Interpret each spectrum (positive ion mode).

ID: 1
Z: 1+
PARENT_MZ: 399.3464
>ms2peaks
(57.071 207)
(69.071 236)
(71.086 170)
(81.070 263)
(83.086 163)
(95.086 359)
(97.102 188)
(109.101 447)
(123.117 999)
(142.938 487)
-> Likely formula C24H46O4 ([M+H]+, ion C24H47O4+). Retention 11.7 min.
Peak assignments: 123.117 C9H15+; 109.101 C8H13+; 97.102 C7H13+; 95.086 C7H11+; 83.086 C6H11+; 81.070 C6H9+; 71.086 C5H11+; 69.071 C5H9+; 57.071 C4H9+

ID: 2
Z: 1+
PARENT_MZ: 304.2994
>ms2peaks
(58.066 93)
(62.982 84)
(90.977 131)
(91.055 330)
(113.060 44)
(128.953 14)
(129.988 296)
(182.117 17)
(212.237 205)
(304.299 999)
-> The ion is C21H38N+. Likely class: Benzene and substituted derivatives. Retention 12.1 min.
Peak assignments: 304.299 precursor; 212.237 C14H30N+ (loss of C7H8); 91.055 C7H7+; 58.066 C3H8N+

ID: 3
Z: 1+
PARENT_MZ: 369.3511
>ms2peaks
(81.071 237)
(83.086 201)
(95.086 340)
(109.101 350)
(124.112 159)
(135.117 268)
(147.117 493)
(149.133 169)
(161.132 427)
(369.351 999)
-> The ion is C27H45+. Likely class: Steroids and steroid derivatives. Retention 12.3 min.
Peak assignments: 369.351 precursor; 161.132 C12H17+; 149.133 C11H17+; 147.117 C11H15+; 135.117 C10H15+; 109.101 C8H13+; 95.086 C7H11+; 83.086 C6H11+; 81.071 C6H9+
Ranked candidates: Cholestan-3-One, CC(C)CCCC(C)C1CCC2C3CCC4CC(=O)CCC4(C)C3CCC12C as [M+H-H2O]+ 0.18; 5-beta-cholestan-3-beta,6-beta-diol, CC(C)CCCC(C)C1CCC2C3CC(O)C4CC(O)CCC4(C)C3CCC12C as [M+H-2H2O]+ 0.07; 5beta-cholestane-3alpha,7alpha-diol, CC(C)CCCC(C)C1CCC2C3C(O)CC4CC(O)CCC4(C)C3CCC12C as [M+H-2H2O]+ 0.06; 5alpha-Hydroxycholesterol, CC(C)CCCC(C)C1CCC2C3CCC4(O)CC(O)CCC4(C)C3CCC12C as [M+H-2H2O]+ 0.06; CC(C)CCCC(C)C1CCC2C3CCC4CC(O)CC(O)C4(C)C3CCC12C as [M+H-2H2O]+ 0.05; not listed 0.58

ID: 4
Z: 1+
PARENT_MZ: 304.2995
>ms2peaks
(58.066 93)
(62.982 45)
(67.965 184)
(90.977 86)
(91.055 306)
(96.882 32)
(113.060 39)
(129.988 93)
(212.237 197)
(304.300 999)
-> The ion is C21H38N+. Retention 11.8 min.
Peak assignments: 304.300 precursor; 212.237 C14H30N+ (loss of C7H8); 91.055 C7H7+; 58.066 C3H8N+

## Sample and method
Source given for the study: environmental samples
Preparation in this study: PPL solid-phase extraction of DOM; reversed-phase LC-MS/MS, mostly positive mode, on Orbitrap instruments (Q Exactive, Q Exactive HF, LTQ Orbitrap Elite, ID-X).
Extract: PPL solid-phase extraction
Method: laboratory 9
Material: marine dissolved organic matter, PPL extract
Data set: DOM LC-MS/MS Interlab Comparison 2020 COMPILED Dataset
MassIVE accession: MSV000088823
